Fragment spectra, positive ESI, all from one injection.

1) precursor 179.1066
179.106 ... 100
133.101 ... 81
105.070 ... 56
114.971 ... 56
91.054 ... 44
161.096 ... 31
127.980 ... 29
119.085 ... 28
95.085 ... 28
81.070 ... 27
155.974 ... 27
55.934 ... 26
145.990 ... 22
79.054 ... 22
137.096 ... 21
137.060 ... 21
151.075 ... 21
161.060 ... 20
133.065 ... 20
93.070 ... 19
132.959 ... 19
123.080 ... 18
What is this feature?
Composition C11H15O2+; not identified further. RT = 0.9 min.
Annotated peaks: 179.106 = precursor; 161.096 = C11H13O+; 151.075 = C9H11O2+; 137.096 = C9H13O+; 137.060 = C8H9O2+; 133.101 = C10H13+; 133.065 = C9H9O+; 123.080 = C8H11O+; 119.085 = C9H11+; 105.070 = C8H9+; 95.085 = C7H11+; 93.070 = C7H9+; 91.054 = C7H7+; 81.070 = C6H9+; 79.054 = C6H7+

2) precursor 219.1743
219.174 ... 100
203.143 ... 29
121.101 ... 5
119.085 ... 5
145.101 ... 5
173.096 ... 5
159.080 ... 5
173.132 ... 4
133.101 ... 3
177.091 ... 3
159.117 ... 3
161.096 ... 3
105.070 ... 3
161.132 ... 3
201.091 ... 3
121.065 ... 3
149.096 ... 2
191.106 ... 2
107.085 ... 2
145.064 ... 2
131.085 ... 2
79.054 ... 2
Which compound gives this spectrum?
Composition C15H23O+; not identified further. Likely class: Benzene and substituted derivatives. RT = 0.2 min.
Annotated peaks: 219.174 = precursor; 203.143 = C14H19O+; 173.132 = C13H17+; 161.132 = C12H17+; 161.096 = C11H13O+; 159.117 = C12H15+; 149.096 = C10H13O+; 145.101 = C11H13+; 133.101 = C10H13+; 131.085 = C10H11+; 121.101 = C9H13+; 121.065 = C8H9O+; 119.085 = C9H11+; 107.085 = C8H11+; 105.070 = C8H9+; 79.054 = C6H7+

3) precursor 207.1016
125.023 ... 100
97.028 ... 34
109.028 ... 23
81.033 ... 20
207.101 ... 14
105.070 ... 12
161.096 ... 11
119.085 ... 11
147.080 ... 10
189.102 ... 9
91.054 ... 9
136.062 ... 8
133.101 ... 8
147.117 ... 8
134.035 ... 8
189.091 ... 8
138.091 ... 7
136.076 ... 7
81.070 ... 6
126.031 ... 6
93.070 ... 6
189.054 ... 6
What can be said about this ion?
Composition C12H15O3+; not identified further. RT = 1.0 min.
Annotated peaks: 207.101 = precursor; 189.091 = C12H13O2+; 161.096 = C11H13O+; 147.080 = C10H11O+; 133.101 = C10H13+; 125.023 = C6H5O3+; 119.085 = C9H11+; 109.028 = C6H5O2+; 105.070 = C8H9+; 97.028 = C5H5O2+; 93.070 = C7H9+; 91.054 = C7H7+; 81.070 = C6H9+; 81.033 = C5H5O+

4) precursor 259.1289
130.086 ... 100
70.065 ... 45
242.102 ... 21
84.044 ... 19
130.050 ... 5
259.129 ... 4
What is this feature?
Likely formula C11H18N2O5 ([M+H]+, ion C11H19N2O5+). Likely class: Carboxylic acids and derivatives. RT = 1.8 min.
Annotated peaks: 259.129 = precursor; 242.102 = C11H16NO5+; 130.086 = C6H12NO2+; 130.050 = C5H8NO3+; 84.044 = C4H6NO+; 70.065 = C4H8N+
Chance of each structure for C11H18N2O5 [M+H]+: COC(=O)C1CCCN1C(=O)CCC(N)C(=O)O (in silico) (14%); something else (86%)

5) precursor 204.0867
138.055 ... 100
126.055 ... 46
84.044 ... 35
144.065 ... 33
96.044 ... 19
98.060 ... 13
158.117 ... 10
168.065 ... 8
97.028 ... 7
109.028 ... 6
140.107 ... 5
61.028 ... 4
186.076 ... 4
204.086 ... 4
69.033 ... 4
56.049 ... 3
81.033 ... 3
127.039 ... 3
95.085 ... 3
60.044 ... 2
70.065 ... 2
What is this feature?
Composition C8H14NO5+; not identified further. Likely class: Organooxygen compounds. May be an in-source fragment. RT = 1.7 min.
Annotated peaks: 204.086 = precursor; 168.065 = C8H10NO3+; 144.065 = C6H10NO3+; 138.055 = C7H8NO2+; 126.055 = C6H8NO2+; 109.028 = C6H5O2+; 98.060 = C5H8NO+; 97.028 = C5H5O2+; 96.044 = C5H6NO+; 84.044 = C4H6NO+; 61.028 = C2H5O2+

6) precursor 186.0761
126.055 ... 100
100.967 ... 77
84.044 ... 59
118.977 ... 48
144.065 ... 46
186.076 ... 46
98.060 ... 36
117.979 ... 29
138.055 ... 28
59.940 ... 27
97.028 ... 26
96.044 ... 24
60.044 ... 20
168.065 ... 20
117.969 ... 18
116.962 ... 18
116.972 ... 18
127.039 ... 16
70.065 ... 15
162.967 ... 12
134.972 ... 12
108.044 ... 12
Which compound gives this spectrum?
Composition C8H12NO4+; not identified further. RT = 0.2 min.
Annotated peaks: 186.076 = precursor; 168.065 = C8H10NO3+; 144.065 = C6H10NO3+; 138.055 = C7H8NO2+; 127.039 = C6H7O3+; 126.055 = C6H8NO2+; 108.044 = C6H6NO+; 98.060 = C5H8NO+; 97.028 = C5H5O2+; 96.044 = C5H6NO+; 84.044 = C4H6NO+; 70.065 = C4H8N+; 60.044 = C2H6NO+

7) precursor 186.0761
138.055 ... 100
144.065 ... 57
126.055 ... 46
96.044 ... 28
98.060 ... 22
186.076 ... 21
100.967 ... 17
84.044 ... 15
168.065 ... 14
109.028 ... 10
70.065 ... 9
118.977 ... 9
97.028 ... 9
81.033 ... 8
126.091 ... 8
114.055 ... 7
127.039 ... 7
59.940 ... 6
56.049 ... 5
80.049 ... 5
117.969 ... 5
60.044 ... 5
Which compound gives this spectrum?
Composition C8H12NO4+; not identified further. RT = 1.1 min.
Annotated peaks: 186.076 = precursor; 168.065 = C8H10NO3+; 144.065 = C6H10NO3+; 138.055 = C7H8NO2+; 127.039 = C6H7O3+; 126.055 = C6H8NO2+; 114.055 = C5H8NO2+; 109.028 = C6H5O2+; 98.060 = C5H8NO+; 97.028 = C5H5O2+; 96.044 = C5H6NO+; 84.044 = C4H6NO+; 81.033 = C5H5O+; 80.049 = C5H6N+; 70.065 = C4H8N+; 60.044 = C2H6NO+; 56.049 = C3H6N+

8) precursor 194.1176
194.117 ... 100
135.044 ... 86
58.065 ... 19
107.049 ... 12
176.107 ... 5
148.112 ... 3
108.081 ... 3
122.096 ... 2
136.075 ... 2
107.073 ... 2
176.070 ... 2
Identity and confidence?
Likely formula C11H16NO2 ([M]+, ion C11H16NO2+). RT = 0.7 min.
Annotated peaks: 194.117 = precursor; 176.107 = C11H14NO+; 135.044 = C8H7O2+; 107.049 = C7H7O+; 58.065 = C3H8N+
Chance of each structure for C11H16NO2 [M]+: (4-carboxyphenyl)methyl-trimethylazanium, C[N+](C)(C)Cc1ccc(C(=O)O)cc1 (57%); (3-carboxyphenyl)methyl-trimethylazanium, C[N+](C)(C)Cc1cccc(C(=O)O)c1 (6%); something else (37%)

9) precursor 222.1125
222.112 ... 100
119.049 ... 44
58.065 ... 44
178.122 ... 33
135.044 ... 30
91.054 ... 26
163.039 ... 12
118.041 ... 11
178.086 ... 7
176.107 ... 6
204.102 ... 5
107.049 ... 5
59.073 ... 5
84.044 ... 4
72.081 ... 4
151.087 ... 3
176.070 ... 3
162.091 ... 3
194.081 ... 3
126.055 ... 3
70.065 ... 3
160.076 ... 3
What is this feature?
Composition C12H16NO3+; not identified further. RT = 1.0 min.
Annotated peaks: 222.112 = precursor; 204.102 = C12H14NO2+; 194.081 = C10H12NO3+; 178.122 = C11H16NO+; 178.086 = C10H12NO2+; 176.107 = C11H14NO+; 176.070 = C10H10NO2+; 163.039 = C9H7O3+; 162.091 = C10H12NO+; 160.076 = C10H10NO+; 135.044 = C8H7O2+; 126.055 = C6H8NO2+; 119.049 = C8H7O+; 118.041 = C8H6O+•; 107.049 = C7H7O+; 91.054 = C7H7+; 84.044 = C4H6NO+; 72.081 = C4H10N+; 70.065 = C4H8N+; 58.065 = C3H8N+

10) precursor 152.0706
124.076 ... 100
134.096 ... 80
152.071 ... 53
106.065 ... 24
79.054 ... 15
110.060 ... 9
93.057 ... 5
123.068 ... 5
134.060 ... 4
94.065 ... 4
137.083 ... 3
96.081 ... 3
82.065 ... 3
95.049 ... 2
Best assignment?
Likely formula C8H9NO2 ([M+H]+, ion C8H10NO2+). Likely class: Pyridines and derivatives. RT = 1.2 min.
Annotated peaks: 152.071 = precursor; 134.060 = C8H8NO+; 124.076 = C7H10NO+; 110.060 = C6H8NO+; 106.065 = C7H8N+; 79.054 = C6H7+

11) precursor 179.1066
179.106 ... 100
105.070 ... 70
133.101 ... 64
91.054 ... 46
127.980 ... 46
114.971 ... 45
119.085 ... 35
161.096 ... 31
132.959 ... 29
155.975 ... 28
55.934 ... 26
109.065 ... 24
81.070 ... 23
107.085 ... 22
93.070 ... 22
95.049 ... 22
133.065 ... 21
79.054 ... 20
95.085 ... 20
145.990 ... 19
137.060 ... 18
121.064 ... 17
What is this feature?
Composition C11H15O2+; not identified further. RT = 0.2 min.
Annotated peaks: 179.106 = precursor; 161.096 = C11H13O+; 137.060 = C8H9O2+; 133.101 = C10H13+; 133.065 = C9H9O+; 121.064 = C8H9O+; 119.085 = C9H11+; 109.065 = C7H9O+; 107.085 = C8H11+; 105.070 = C8H9+; 95.085 = C7H11+; 95.049 = C6H7O+; 93.070 = C7H9+; 91.054 = C7H7+; 81.070 = C6H9+; 79.054 = C6H7+

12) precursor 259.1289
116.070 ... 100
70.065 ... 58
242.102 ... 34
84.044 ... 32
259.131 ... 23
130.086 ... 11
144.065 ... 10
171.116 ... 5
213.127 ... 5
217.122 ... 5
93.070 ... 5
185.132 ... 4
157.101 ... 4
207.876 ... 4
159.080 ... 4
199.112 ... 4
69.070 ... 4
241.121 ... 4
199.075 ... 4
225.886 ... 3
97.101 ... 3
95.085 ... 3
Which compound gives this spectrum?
Likely formula C11H18N2O5 ([M+H]+, ion C11H19N2O5+). Likely class: Carboxylic acids and derivatives. RT = 1.3 min.
Annotated peaks: 259.131 = precursor; 242.102 = C11H16NO5+; 144.065 = C6H10NO3+; 130.086 = C6H12NO2+; 116.070 = C5H10NO2+; 93.070 = C7H9+; 84.044 = C4H6NO+; 70.065 = C4H8N+

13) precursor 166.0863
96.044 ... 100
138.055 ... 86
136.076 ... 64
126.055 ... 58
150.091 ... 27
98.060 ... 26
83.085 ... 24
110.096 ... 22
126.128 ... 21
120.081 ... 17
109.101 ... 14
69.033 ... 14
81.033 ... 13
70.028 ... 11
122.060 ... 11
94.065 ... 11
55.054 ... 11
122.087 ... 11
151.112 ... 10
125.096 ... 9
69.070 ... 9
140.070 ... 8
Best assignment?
Composition C9H12NO2+; not identified further. RT = 1.8 min.
Annotated peaks: 140.070 = C7H10NO2+; 138.055 = C7H8NO2+; 136.076 = C8H10NO+; 126.055 = C6H8NO2+; 122.060 = C7H8NO+; 120.081 = C8H10N+; 110.096 = C7H12N+; 98.060 = C5H8NO+; 96.044 = C5H6NO+; 94.065 = C6H8N+; 83.085 = C6H11+; 81.033 = C5H5O+; 70.028 = C3H4NO+; 69.070 = C5H9+; 69.033 = C4H5O+; 55.054 = C4H7+

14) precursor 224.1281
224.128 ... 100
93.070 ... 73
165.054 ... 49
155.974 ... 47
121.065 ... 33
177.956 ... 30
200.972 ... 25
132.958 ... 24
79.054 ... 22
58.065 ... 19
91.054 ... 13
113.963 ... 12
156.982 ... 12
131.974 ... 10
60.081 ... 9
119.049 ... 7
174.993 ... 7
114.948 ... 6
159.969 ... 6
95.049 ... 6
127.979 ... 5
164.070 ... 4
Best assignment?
Composition C12H18NO3+; not identified further. RT = 0.3 min.
Annotated peaks: 224.128 = precursor; 165.054 = C9H9O3+; 164.070 = C9H10NO2+; 121.065 = C8H9O+; 119.049 = C8H7O+; 95.049 = C6H7O+; 93.070 = C7H9+; 91.054 = C7H7+; 79.054 = C6H7+; 60.081 = C3H10N+; 58.065 = C3H8N+

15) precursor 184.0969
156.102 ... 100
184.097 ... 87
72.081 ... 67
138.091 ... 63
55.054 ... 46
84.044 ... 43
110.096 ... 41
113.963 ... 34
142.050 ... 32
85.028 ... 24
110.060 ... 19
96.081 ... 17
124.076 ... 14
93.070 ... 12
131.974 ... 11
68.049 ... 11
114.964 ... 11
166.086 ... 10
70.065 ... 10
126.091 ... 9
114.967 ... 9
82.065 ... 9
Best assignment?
Composition C9H14NO3+; not identified further. Likely class: Carboxylic acids and derivatives. May be an in-source fragment. RT = 1.6 min.
Annotated peaks: 184.097 = precursor; 166.086 = C9H12NO2+; 156.102 = C8H14NO2+; 142.050 = C6H8NO3+; 138.091 = C8H12NO+; 126.091 = C7H12NO+; 124.076 = C7H10NO+; 110.096 = C7H12N+; 110.060 = C6H8NO+; 96.081 = C6H10N+; 93.070 = C7H9+; 85.028 = C4H5O2+; 84.044 = C4H6NO+; 82.065 = C5H8N+; 72.081 = C4H10N+; 70.065 = C4H8N+; 68.049 = C4H6N+; 55.054 = C4H7+

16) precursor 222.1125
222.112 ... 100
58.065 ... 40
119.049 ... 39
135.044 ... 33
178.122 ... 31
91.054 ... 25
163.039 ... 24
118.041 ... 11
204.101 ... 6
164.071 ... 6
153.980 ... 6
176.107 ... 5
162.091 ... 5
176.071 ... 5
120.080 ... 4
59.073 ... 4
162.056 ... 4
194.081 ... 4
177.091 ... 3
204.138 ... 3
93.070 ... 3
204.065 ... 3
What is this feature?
Composition C12H16NO3+; not identified further. RT = 0.0 min.
Annotated peaks: 222.112 = precursor; 204.101 = C12H14NO2+; 194.081 = C10H12NO3+; 178.122 = C11H16NO+; 177.091 = C11H13O2+; 176.107 = C11H14NO+; 176.071 = C10H10NO2+; 164.071 = C9H10NO2+; 163.039 = C9H7O3+; 162.091 = C10H12NO+; 162.056 = C9H8NO2+; 135.044 = C8H7O2+; 120.080 = C8H10N+; 119.049 = C8H7O+; 118.041 = C8H6O+•; 93.070 = C7H9+; 91.054 = C7H7+; 58.065 = C3H8N+

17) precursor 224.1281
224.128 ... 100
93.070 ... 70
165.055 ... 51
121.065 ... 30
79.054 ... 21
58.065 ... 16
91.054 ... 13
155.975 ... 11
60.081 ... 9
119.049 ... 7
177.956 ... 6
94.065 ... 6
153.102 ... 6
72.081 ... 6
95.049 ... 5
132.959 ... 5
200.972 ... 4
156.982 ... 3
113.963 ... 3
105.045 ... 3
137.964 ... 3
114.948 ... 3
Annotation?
Composition C12H18NO3+; not identified further. RT = 1.0 min.
Annotated peaks: 224.128 = precursor; 165.055 = C9H9O3+; 121.065 = C8H9O+; 119.049 = C8H7O+; 95.049 = C6H7O+; 94.065 = C6H8N+; 93.070 = C7H9+; 91.054 = C7H7+; 79.054 = C6H7+; 72.081 = C4H10N+; 60.081 = C3H10N+; 58.065 = C3H8N+

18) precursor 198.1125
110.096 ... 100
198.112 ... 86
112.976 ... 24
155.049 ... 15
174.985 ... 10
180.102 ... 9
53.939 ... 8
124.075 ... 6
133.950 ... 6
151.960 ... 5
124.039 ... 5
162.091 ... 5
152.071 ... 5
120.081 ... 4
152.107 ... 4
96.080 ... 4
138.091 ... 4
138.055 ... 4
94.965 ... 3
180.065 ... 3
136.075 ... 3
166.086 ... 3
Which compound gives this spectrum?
Composition C10H16NO3+; not identified further. RT = 1.2 min.
Annotated peaks: 198.112 = precursor; 180.102 = C10H14NO2+; 162.091 = C10H12NO+; 152.107 = C9H14NO+; 152.071 = C8H10NO2+; 124.075 = C7H10NO+; 124.039 = C6H6NO2+; 120.081 = C8H10N+; 110.096 = C7H12N+; 96.080 = C6H10N+

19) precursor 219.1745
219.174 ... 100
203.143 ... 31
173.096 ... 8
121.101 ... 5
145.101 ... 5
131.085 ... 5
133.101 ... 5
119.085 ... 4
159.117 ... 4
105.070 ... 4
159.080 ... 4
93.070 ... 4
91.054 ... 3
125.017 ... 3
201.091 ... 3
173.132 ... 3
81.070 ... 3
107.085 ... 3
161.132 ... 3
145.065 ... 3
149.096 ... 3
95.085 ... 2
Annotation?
Composition C15H23O+; not identified further. RT = 1.4 min.
Annotated peaks: 219.174 = precursor; 203.143 = C14H19O+; 173.132 = C13H17+; 161.132 = C12H17+; 159.117 = C12H15+; 149.096 = C10H13O+; 145.101 = C11H13+; 133.101 = C10H13+; 131.085 = C10H11+; 121.101 = C9H13+; 119.085 = C9H11+; 107.085 = C8H11+; 105.070 = C8H9+; 95.085 = C7H11+; 93.070 = C7H9+; 91.054 = C7H7+; 81.070 = C6H9+

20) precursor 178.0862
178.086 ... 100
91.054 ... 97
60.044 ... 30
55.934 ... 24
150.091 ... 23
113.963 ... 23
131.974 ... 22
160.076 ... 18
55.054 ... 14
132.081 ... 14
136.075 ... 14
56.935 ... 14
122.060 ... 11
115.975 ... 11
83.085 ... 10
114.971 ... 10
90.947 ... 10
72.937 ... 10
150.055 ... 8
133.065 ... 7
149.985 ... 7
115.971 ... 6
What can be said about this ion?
Composition C10H12NO2+; not identified further. RT = 0.9 min.
Annotated peaks: 178.086 = precursor; 160.076 = C10H10NO+; 150.091 = C9H12NO+; 150.055 = C8H8NO2+; 136.075 = C8H10NO+; 133.065 = C9H9O+; 132.081 = C9H10N+; 122.060 = C7H8NO+; 91.054 = C7H7+; 60.044 = C2H6NO+; 55.054 = C4H7+

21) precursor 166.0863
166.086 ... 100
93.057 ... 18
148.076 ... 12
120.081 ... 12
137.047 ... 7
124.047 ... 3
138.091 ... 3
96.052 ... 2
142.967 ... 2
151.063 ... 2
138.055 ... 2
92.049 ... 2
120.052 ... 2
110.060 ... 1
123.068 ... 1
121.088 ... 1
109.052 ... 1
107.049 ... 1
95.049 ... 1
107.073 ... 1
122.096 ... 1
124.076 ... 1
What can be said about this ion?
Composition C9H12NO2+; not identified further. Likely class: Pyridines and derivatives. RT = 1.0 min.
Annotated peaks: 166.086 = precursor; 148.076 = C9H10NO+; 138.091 = C8H12NO+; 138.055 = C7H8NO2+; 137.047 = C7H7NO2+•; 124.076 = C7H10NO+; 122.096 = C8H12N+; 120.081 = C8H10N+; 110.060 = C6H8NO+; 107.049 = C7H7O+; 95.049 = C6H7O+; 93.057 = C6H7N+•; 92.049 = C6H6N+

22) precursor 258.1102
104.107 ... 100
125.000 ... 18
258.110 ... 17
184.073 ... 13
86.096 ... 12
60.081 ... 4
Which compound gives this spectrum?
Level 2: Glycero-3-phosphocholine | C8H20NO6P | [M+H]+ | C[N+](C)(C)CCOP(=O)([O-])OCC(O)CO. (Lipids and lipid-like molecules > Glycerophospholipids). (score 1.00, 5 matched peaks). RT = 0.6 min.
Annotated peaks: 258.110 = precursor; 184.073 = C5H15NO4P+; 125.000 = C2H6O4P+; 104.107 = C5H14NO+; 86.096 = C5H12N+; 60.081 = C3H10N+

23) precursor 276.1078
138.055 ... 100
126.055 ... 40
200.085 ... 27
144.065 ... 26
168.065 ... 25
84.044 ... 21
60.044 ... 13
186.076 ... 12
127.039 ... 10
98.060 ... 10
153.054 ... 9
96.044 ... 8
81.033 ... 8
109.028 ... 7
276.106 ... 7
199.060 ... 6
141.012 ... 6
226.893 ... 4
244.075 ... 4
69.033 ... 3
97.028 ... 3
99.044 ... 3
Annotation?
Composition C11H18NO7+; not identified further. Likely class: Organooxygen compounds. RT = 1.0 min.
Annotated peaks: 276.106 = precursor; 199.060 = C9H11O5+; 186.076 = C8H12NO4+; 168.065 = C8H10NO3+; 153.054 = C8H9O3+; 144.065 = C6H10NO3+; 138.055 = C7H8NO2+; 127.039 = C6H7O3+; 126.055 = C6H8NO2+; 109.028 = C6H5O2+; 98.060 = C5H8NO+; 96.044 = C5H6NO+; 84.044 = C4H6NO+; 81.033 = C5H5O+; 60.044 = C2H6NO+

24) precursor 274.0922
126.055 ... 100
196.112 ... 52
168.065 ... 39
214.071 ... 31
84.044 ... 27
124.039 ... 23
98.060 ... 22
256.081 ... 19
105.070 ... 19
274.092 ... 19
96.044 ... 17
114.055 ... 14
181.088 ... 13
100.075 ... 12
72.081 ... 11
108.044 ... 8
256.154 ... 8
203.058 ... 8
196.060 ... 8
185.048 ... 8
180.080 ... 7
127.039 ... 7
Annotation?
Composition C11H16NO7+; not identified further. RT = 1.1 min.
Annotated peaks: 274.092 = precursor; 256.081 = C11H14NO6+; 214.071 = C9H12NO5+; 196.060 = C9H10NO4+; 168.065 = C8H10NO3+; 127.039 = C6H7O3+; 126.055 = C6H8NO2+; 124.039 = C6H6NO2+; 114.055 = C5H8NO2+; 108.044 = C6H6NO+; 105.070 = C8H9+; 100.075 = C5H10NO+; 98.060 = C5H8NO+; 96.044 = C5H6NO+; 84.044 = C4H6NO+; 72.081 = C4H10N+

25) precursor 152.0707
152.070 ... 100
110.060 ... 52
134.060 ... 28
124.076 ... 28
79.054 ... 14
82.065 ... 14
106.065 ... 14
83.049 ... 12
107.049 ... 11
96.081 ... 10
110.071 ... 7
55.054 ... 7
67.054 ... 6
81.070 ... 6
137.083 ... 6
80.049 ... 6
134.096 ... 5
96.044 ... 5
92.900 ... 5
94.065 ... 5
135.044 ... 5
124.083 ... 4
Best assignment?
Composition C8H10NO2+; not identified further. RT = 0.4 min.
Annotated peaks: 152.070 = precursor; 135.044 = C8H7O2+; 134.060 = C8H8NO+; 124.076 = C7H10NO+; 110.060 = C6H8NO+; 107.049 = C7H7O+; 106.065 = C7H8N+; 96.081 = C6H10N+; 96.044 = C5H6NO+; 94.065 = C6H8N+; 83.049 = C5H7O+; 82.065 = C5H8N+; 81.070 = C6H9+; 80.049 = C5H6N+; 79.054 = C6H7+; 67.054 = C5H7+; 55.054 = C4H7+

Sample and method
Acquired on: Orbitrap Fusion Lumos
Preparation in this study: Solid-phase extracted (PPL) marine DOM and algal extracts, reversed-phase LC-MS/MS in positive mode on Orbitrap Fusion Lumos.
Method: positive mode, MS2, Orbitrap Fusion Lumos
Material: algal extract
Dataset: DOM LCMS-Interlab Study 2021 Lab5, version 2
